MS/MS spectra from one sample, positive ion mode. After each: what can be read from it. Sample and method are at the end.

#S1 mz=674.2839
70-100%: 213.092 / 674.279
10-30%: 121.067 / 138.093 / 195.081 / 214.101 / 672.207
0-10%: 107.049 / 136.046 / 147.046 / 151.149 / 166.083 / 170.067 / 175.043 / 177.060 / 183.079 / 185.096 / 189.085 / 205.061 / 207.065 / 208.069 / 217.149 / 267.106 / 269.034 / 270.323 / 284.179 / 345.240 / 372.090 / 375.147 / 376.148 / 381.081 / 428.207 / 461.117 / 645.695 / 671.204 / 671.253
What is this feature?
No annotation. Retention time: 2.8 min.

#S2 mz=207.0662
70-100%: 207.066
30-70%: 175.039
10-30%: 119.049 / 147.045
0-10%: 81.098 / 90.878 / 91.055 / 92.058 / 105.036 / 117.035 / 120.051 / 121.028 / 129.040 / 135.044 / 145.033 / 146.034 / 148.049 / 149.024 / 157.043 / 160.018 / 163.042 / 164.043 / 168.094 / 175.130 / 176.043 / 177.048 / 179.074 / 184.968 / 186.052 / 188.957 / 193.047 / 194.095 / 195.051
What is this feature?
Ion formula C11H11O4+; adduct and structure open. Possibly formed in the source. Confidence 1.00. Retention time: 2.8 min.
Assigned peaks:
91.055 C7H7+ (loss of C4H4O4)
119.049 C8H7O+ (loss of C3H4O3)
147.045 C9H7O2+ (loss of C2H4O2)
149.024 C8H5O3+ (loss of C3H6O)
175.039 C10H7O3+ (loss of CH4O)
207.066 C11H11O4+ precursor

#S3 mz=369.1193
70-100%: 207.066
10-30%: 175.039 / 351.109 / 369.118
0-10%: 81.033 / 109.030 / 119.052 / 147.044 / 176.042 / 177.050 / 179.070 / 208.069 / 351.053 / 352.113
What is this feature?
Ion formula C17H21O9+; adduct and structure open. Confidence 1.00. Retention time: 2.8 min.
Assigned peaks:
147.044 C9H7O2+
175.039 C10H7O3+ (loss of C7H14O6)
207.066 C11H11O4+ (loss of C6H10O5)
351.109 C17H19O8+ (loss of H2O)
369.118 C17H21O9+ precursor

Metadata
Organism or sample type: Citrus sinensis
MS platform: maXis 4G
Preparation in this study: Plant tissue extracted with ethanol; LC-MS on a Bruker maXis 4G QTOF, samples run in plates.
Strain: Parson Brown
Material: Roots
Health: Non-Survivor
Hlb disease rating: 3
Genotype: rootstock: Sour Orange
Project: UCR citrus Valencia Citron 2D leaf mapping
